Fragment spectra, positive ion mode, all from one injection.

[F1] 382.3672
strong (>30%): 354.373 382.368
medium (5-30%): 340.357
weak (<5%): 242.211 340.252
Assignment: The ion is C24H48NO2+. Confidence 0.99. RT = 30.8 min.
Annotated peaks: 340.357: C22H46NO+ (loss of C2H2O); 354.373: C23H48NO+ (loss of CO); 382.368: C24H48NO2+ (precursor)

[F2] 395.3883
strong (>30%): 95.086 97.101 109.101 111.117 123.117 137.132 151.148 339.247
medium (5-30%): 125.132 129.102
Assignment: C26H51O2+ fits the precursor and fragments; [M+H]+ of C26H50O2. Structure not assigned. RT = 31.8 min.
Annotated peaks: 95.086: C7H11+; 97.101: C7H13+; 109.101: C8H13+; 111.117: C8H15+; 123.117: C9H15+; 125.132: C9H17+; 137.132: C10H17+; 151.148: C11H19+

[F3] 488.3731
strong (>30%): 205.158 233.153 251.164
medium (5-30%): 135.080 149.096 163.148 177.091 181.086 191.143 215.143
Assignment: Ion C30H50NO4+, likely [M+NH4]+ of C30H46O4; structure open. Confidence 0.97. RT = 31.8 min.
Annotated peaks: 135.080: C9H11O+; 149.096: C10H13O+; 163.148: C12H19+; 177.091: C11H13O2+; 181.086: C10H13O3+; 191.143: C13H19O+; 205.158: C14H21O+; 215.143: C15H19O+; 233.153: C15H21O2+; 251.164: C15H23O3+

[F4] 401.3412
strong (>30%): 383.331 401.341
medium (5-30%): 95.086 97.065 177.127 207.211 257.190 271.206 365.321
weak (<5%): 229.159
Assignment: Formula C27H44O2, ion [M+H]+. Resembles 7-alpha-hydroxy-4-cholesten-3-one (C12CCC3(C)C(C(C)CCCC(C)C)CCC3C1C(O)CC1=CC(=O)CCC12C) but not peak for peak; possibly an isomer. Alternative with the same formula: 7alpha-Hydroxy-4-cholesten-3-one (CC(C)CCCC(C)C1CCC2C3C(O)C=C4CC(=O)CCC4(C)C3CCC12C). Belongs to Lipids and lipid-like molecules / Steroids and steroid derivatives. RT = 32.4 min.
Annotated peaks: 95.086: C7H11+; 97.065: C6H9O+; 177.127: C12H17O+; 207.211: C15H27+; 229.159: C16H21O+; 257.190: C18H25O+; 271.206: C19H27O+; 365.321: C27H41+ (loss of 2 H2O); 383.331: C27H43O+ (loss of H2O); 401.341: C27H45O2+ (precursor)

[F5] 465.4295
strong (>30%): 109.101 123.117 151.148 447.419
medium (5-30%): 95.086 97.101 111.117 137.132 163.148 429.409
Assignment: The ion is C30H57O3+. Confidence 0.97. RT = 32.4 min.
Annotated peaks: 95.086: C7H11+; 97.101: C7H13+; 109.101: C8H13+; 111.117: C8H15+; 123.117: C9H15+; 137.132: C10H17+; 151.148: C11H19+; 163.148: C12H19+; 429.409: C30H53O+ (loss of 2 H2O); 447.419: C30H55O2+ (loss of H2O)

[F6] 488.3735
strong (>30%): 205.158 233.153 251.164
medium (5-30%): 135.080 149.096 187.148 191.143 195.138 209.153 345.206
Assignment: Ion C30H50NO4+, likely [M+NH4]+ of C30H46O4; structure open. Confidence 0.98. RT = 32.8 min.
Annotated peaks: 135.080: C9H11O+; 149.096: C10H13O+; 187.148: C14H19+; 191.143: C13H19O+; 195.138: C12H19O2+; 205.158: C14H21O+; 209.153: C13H21O2+; 233.153: C15H21O2+; 251.164: C15H23O3+; 345.206: C21H29O4+

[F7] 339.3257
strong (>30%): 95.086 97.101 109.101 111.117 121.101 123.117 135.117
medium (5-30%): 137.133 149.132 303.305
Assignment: Ion C22H43O2+, likely [M+H]+ of C22H42O2; structure open. Confidence 0.93. RT = 33.5 min.
Annotated peaks: 95.086: C7H11+; 97.101: C7H13+; 109.101: C8H13+; 111.117: C8H15+; 121.101: C9H13+; 123.117: C9H15+; 135.117: C10H15+; 137.133: C10H17+; 149.132: C11H17+; 303.305: C22H39+ (loss of 2 H2O)

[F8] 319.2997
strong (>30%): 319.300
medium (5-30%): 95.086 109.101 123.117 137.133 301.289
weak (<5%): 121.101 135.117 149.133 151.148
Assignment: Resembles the [M+H-H2O]+ spectrum of FA 18:2 (m/z 263.2369); the precursor differs by +C4H8. That gives C22H39O+. Most simply C4H8 more (longer chain), position undetermined. The formula is firmer than the structure. RT = 33.5 min.
Annotated peaks: 95.086: C7H11+; 109.101: C8H13+; 121.101: C9H13+; 123.117: C9H15+; 135.117: C10H15+; 137.133: C10H17+; 149.133: C11H17+; 151.148: C11H19+; 301.289: C22H37+ (loss of H2O); 319.300: C22H39O+ (precursor)

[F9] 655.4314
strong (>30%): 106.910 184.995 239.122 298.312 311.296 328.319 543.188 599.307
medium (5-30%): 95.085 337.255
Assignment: Unassigned. RT = 33.8 min

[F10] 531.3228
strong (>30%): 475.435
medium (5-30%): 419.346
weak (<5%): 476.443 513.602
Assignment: No annotation. RT = 34.1 min

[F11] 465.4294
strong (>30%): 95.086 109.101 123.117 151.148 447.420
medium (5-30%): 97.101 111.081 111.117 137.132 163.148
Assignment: The ion is C30H57O3+. Confidence 0.97. RT = 34.4 min.
Annotated peaks: 95.086: C7H11+; 97.101: C7H13+; 109.101: C8H13+; 111.081: C7H11O+; 111.117: C8H15+; 123.117: C9H15+; 137.132: C10H17+; 151.148: C11H19+; 163.148: C12H19+; 447.420: C30H55O2+ (loss of H2O)

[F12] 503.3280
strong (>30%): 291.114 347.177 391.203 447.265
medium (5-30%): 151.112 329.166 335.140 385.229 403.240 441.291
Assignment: Ion C30H48O4P+, likely [M+H]+ of C30H47O4P; structure open. Likely class: Benzene and substituted derivatives. Confidence 0.96. RT = 34.7 min.
Ranked candidates for C30H47O4P [M+H]+: bis(2,4-ditert-butylphenyl) 2-hydroxyethyl phosphite, CC(C)(C)c1ccc(OP(OCCO)Oc2ccc(C(C)(C)C)cc2C(C)(C)C)c(C(C)(C)C)c1 (0.42); not listed (0.58)
Annotated peaks: 151.112: C10H15O+; 291.114: C16H20O3P+; 335.140: C18H24O4P+; 347.177: C20H28O3P+; 391.203: C22H32O4P+; 403.240: C24H36O3P+; 447.265: C26H40O4P+ (loss of C4H8)

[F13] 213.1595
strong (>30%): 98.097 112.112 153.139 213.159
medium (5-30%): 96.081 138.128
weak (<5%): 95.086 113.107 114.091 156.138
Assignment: Ion C11H21N2O2+, likely [M+H]+ of C11H20N2O2; structure open. Confidence 0.90. RT = 34.9 min.
Annotated peaks: 96.081: C6H10N+; 98.097: C6H12N+; 112.112: C7H14N+; 114.091: C6H12NO+ (loss of C5H9NO); 138.128: C9H16N+ (loss of C2H5NO2); 153.139: C9H17N2+ (loss of C2H4O2); 213.159: C11H21N2O2+ (precursor)

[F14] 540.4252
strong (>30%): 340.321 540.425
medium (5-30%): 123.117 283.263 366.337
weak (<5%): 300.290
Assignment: Ion C31H58NO6+, likely [M+H]+ of C31H57NO6; structure open. Likely class: Fatty Acyls. Confidence 0.92. RT = 35.1 min.
Ranked candidates for C31H57NO6 [M+H]+: CCCCCCCCCCCCCCCC(=O)OCCN1C(C)(C)CC(OC(=O)CCC(=O)O)CC1(C)C (in silico) (0.22); not listed (0.78)
Annotated peaks: 123.117: C9H15+; 283.263: C18H35O2+; 300.290: C18H38NO2+; 340.321: C21H42NO2+; 366.337: C23H44NO2+; 540.425: C31H58NO6+ (precursor)

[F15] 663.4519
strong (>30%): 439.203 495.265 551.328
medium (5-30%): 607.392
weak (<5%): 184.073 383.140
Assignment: Putatively Tris(2,4-di-tert-butylphenyl)phosphate (C42H63O4P, [M+H]+): CC(C)(C)c1ccc(OP(=O)(Oc2ccc(C(C)(C)C)cc2C(C)(C)C)Oc2ccc(C(C)(C)C)cc2C(C)(C)C)c(C(C)(C)C)c1. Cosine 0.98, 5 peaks. RT = 35.9 min.
Annotated peaks: 383.140: C22H24O4P+; 439.203: C26H32O4P+; 495.265: C30H40O4P+; 551.328: C34H48O4P+; 607.392: C38H56O4P+ (loss of C4H8)

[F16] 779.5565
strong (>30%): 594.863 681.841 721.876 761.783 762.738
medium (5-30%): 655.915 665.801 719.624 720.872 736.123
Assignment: Not annotated. RT = 36.0 min

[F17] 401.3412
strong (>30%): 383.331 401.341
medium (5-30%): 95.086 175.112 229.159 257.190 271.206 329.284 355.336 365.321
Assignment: The ion is C27H45O2+. Likely class: Steroids and steroid derivatives. Confidence 1.00. RT = 36.3 min.
Annotated peaks: 95.086: C7H11+; 175.112: C12H15O+; 229.159: C16H21O+; 257.190: C18H25O+; 271.206: C19H27O+; 329.284: C23H37O+ (loss of C4H8O); 355.336: C26H43+ (loss of CH2O2); 365.321: C27H41+ (loss of 2 H2O); 383.331: C27H43O+ (loss of H2O); 401.341: C27H45O2+ (precursor)

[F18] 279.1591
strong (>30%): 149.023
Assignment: Ion C16H23O4+, likely [M+H]+ of C16H22O4; structure open. Likely class: Benzene and substituted derivatives. Confidence 0.97. RT = 36.4 min.
Ranked candidates for C16H22O4 [M+H]+: Dibutyl phthalate, CCCCOC(=O)c1ccccc1C(=O)OCCCC (0.30); Octyl hydrogen phthalate, CCCCCCCCOC(=O)c1ccccc1C(=O)O (0.05); Diisobutyl phthalate, CC(C)COC(=O)c1ccccc1C(=O)OCC(C)C (0.04); not listed (0.61)
Annotated peaks: 149.023: C8H5O3+

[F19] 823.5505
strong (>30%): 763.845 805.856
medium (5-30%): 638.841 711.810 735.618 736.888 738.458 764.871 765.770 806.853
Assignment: No confident match or formula. RT = 36.4 min

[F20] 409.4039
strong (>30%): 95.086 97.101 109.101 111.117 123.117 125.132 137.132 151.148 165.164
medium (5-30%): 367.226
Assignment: Ion C27H53O2+, likely [M+H]+ of C27H52O2; structure open. Confidence 0.93. RT = 36.9 min.
Annotated peaks: 95.086: C7H11+; 97.101: C7H13+; 109.101: C8H13+; 111.117: C8H15+; 123.117: C9H15+; 125.132: C9H17+; 137.132: C10H17+; 151.148: C11H19+; 165.164: C12H21+

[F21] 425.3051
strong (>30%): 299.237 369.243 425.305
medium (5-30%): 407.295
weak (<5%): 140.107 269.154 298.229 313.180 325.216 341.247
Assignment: The ion is C28H41O3+. Confidence 0.94. RT = 37.2 min.
Annotated peaks: 299.237: C21H31O+; 313.180: C20H25O3+; 341.247: C23H33O2+ (loss of C5H8O); 369.243: C24H33O3+ (loss of C4H8); 407.295: C28H39O2+ (loss of H2O); 425.305: C28H41O3+ (precursor)

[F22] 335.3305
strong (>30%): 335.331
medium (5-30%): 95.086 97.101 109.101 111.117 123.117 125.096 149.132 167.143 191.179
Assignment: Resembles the [M+H-H2O]+ spectrum of Lactobacillic acid (CCCCCCC1CC1CCCCCCCCCC(=O)O, m/z 279.2682); the precursor differs by +C4H8. Ion formula C23H43O+. The link is tentative. RT = 37.7 min.
Annotated peaks: 95.086: C7H11+; 97.101: C7H13+; 109.101: C8H13+; 111.117: C8H15+; 123.117: C9H15+; 125.096: C8H13O+; 149.132: C11H17+; 167.143: C11H19O+; 191.179: C14H23+; 335.331: C23H43O+ (precursor)

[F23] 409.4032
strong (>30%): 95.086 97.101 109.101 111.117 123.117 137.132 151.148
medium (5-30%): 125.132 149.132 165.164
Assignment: Ion C27H53O2+, likely [M+H]+ of C27H52O2; structure open. Confidence 0.94. RT = 37.9 min.
Annotated peaks: 95.086: C7H11+; 97.101: C7H13+; 109.101: C8H13+; 111.117: C8H15+; 123.117: C9H15+; 125.132: C9H17+; 137.132: C10H17+; 149.132: C11H17+; 151.148: C11H19+; 165.164: C12H21+

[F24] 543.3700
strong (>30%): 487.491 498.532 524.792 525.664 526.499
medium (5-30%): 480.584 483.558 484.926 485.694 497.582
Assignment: Unknown. RT = 38.0 min

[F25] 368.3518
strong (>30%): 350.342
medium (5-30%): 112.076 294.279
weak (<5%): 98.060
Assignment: Ion C23H46NO2+, likely [M+H]+ of C23H45NO2; structure open. Confidence 0.89. RT = 38.2 min.
Ranked candidates for C23H45NO2 [M+H]+: CCCCCCCCCCCCCCCCCCNC(=O)CCC(C)=O (in silico) (0.10); N-(3-hydroxypropyl)-3,7,11,15-tetramethylhexadec-2-enamide, CC(=CC(=O)NCCCO)CCCC(C)CCCC(C)CCCC(C)C (0.04); not listed (0.86)
Annotated peaks: 98.060: C5H8NO+; 112.076: C6H10NO+; 294.279: C19H36NO+ (loss of C4H10O); 350.342: C23H44NO+ (loss of H2O)

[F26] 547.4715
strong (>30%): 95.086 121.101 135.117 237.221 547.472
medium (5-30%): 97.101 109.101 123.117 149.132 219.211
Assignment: Ion C35H63O4+, likely [M+H-H2O]+ of C35H64O5; structure open. Confidence 0.92. RT = 38.5 min.
Annotated peaks: 95.086: C7H11+; 97.101: C7H13+; 109.101: C8H13+; 121.101: C9H13+; 123.117: C9H15+; 135.117: C10H15+; 149.132: C11H17+; 219.211: C16H27+; 237.221: C16H29O+; 547.472: C35H63O4+ (precursor)

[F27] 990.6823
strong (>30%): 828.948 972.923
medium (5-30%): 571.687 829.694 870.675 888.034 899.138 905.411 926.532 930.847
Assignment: No annotation. RT = 39.0 min

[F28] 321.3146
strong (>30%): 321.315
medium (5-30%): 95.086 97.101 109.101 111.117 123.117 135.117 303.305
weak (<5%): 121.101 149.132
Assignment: Level 3: related to the [M+H-H2O]+ ion of Lactobacillic acid, CCCCCCC1CC1CCCCCCCCCC(=O)O, with +C3H6 (+42.0470 Da). Ion formula C22H41O+. RT = 39.3 min.
Annotated peaks: 95.086: C7H11+; 97.101: C7H13+; 109.101: C8H13+; 111.117: C8H15+; 121.101: C9H13+; 123.117: C9H15+; 135.117: C10H15+; 149.132: C11H17+; 303.305: C22H39+ (loss of H2O); 321.315: C22H41O+ (precursor)

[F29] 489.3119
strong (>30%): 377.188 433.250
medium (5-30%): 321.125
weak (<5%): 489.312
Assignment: Ion C29H46O4P+, likely [M+H]+ of C29H45O4P; structure open. Confidence 0.92. RT = 39.4 min.
Ranked candidates for C29H45O4P [M+H]+: bis(2,4-ditert-butylphenyl) methyl phosphate, COP(=O)(Oc1ccc(C(C)(C)C)cc1C(C)(C)C)Oc1ccc(C(C)(C)C)cc1C(C)(C)C (0.31); not listed (0.69)
Annotated peaks: 321.125: C17H22O4P+; 377.188: C21H30O4P+; 433.250: C25H38O4P+ (loss of C4H8); 489.312: C29H46O4P+ (precursor)

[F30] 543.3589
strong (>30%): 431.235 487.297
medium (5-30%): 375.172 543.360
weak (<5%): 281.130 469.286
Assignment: Ion C33H52O4P+, likely [M+H]+ of C33H51O4P; structure open. Confidence 0.91. RT = 39.6 min.
Ranked candidates for C33H51O4P [M+H]+: CCC(C)OP1(=O)Oc2c(cc(C(C)(C)C)cc2C(C)(C)C)Cc2cc(C(C)(C)C)cc(C(C)(C)C)c2O1 (0.14); not listed (0.86)
Annotated peaks: 375.172: C21H28O4P+; 431.235: C25H36O4P+; 487.297: C29H44O4P+ (loss of C4H8); 543.360: C33H52O4P+ (precursor)

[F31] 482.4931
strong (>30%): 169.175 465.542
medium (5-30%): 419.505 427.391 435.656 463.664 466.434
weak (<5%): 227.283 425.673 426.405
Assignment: No confident match or formula. RT = 39.6 min

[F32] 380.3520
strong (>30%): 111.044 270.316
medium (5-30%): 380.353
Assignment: Ion C24H46NO2+, likely [M+H]+ of C24H45NO2; structure open. Confidence 0.92. RT = 41.3 min.
Ranked candidates for C24H45NO2 [M+H]+: CCCCCCCCCCCCCCCCCCNCc1ccc(CO)o1 (in silico) (0.23); not listed (0.77)
Annotated peaks: 111.044: C6H7O2+; 270.316: C18H40N+; 380.353: C24H46NO2+ (precursor)

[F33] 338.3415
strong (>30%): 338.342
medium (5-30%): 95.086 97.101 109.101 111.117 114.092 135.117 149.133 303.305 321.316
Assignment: [M+H]+ of FA 22:1 amide, C22H43NO; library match, given at the level the spectrum supports. Compound class: fatty acid amide. RT = 41.3 min.
Annotated peaks: 95.086: C7H11+; 97.101: C7H13+; 109.101: C8H13+; 111.117: C8H15+; 114.092: C6H12NO+; 135.117: C10H15+; 149.133: C11H17+; 303.305: C22H39+ (loss of H2O + NH3); 321.316: C22H41O+ (loss of NH3); 338.342: C22H44NO+ (precursor)

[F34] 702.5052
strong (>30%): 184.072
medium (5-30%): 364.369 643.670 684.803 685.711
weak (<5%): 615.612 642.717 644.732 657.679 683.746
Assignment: phosphatidylcholine; PC 30:2; C38H72NO8P; [M+H]+. RT = 43.6 min.
Annotated peaks: 184.072: C5H15NO4P+

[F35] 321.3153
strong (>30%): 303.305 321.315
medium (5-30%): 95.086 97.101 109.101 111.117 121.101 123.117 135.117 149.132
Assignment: Level 3: related to the [M+H-H2O]+ ion of Lactobacillic acid, CCCCCCC1CC1CCCCCCCCCC(=O)O, with +C3H6 (+42.0470 Da). Ion formula C22H41O+. RT = 43.9 min.
Annotated peaks: 95.086: C7H11+; 97.101: C7H13+; 109.101: C8H13+; 111.117: C8H15+; 121.101: C9H13+; 123.117: C9H15+; 135.117: C10H15+; 149.132: C11H17+; 303.305: C22H39+ (loss of H2O); 321.315: C22H41O+ (precursor)

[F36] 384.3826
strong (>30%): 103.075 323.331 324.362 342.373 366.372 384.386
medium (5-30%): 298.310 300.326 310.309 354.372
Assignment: Ion formula probably C24H50NO2+. Confidence 0.78. RT = 44.2 min.
Annotated peaks: 103.075: C5H11O2+; 298.310: C19H40NO+ (loss of C5H10O); 300.326: C19H42NO+ (loss of C5H8O); 310.309: C20H40NO+ (loss of C4H10O); 323.331: C22H43O+ (loss of C2H7NO); 324.362: C22H46N+ (loss of C2H4O2); 342.373: C22H48NO+ (loss of C2H2O); 354.372: C23H48NO+ (loss of CH2O); 366.372: C24H48NO+ (loss of H2O); 384.386: C24H50NO2+ (precursor)

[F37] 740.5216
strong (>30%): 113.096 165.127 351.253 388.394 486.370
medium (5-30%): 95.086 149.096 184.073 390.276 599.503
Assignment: The ion is C41H75NO8P+. Likely class: Glycerophospholipids. Confidence 1.00. RT = 44.3 min.
Annotated peaks: 95.086: C7H11+; 113.096: C7H13O+; 149.096: C10H13O+; 165.127: C11H17O+; 184.073: C5H15NO4P+; 351.253: C21H35O4+; 388.394: C27H50N+; 486.370: C27H53NO4P+; 599.503: C39H67O4+

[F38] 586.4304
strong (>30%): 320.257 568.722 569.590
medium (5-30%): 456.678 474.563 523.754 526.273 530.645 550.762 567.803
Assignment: No annotation. RT = 45.1 min

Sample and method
Sample origin: Homo sapiens
MS platform: LTQ Orbitrap Velos
Study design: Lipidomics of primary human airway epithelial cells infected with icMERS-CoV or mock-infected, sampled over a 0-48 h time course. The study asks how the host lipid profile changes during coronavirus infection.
Sample: method: lipidomics LC-MS/MS positive mode, HSS T3 column, LTQ Orbitrap Velos; time: 48 h; material: primary human airway epithelial cells; treatment: icMERS-CoV infection
Data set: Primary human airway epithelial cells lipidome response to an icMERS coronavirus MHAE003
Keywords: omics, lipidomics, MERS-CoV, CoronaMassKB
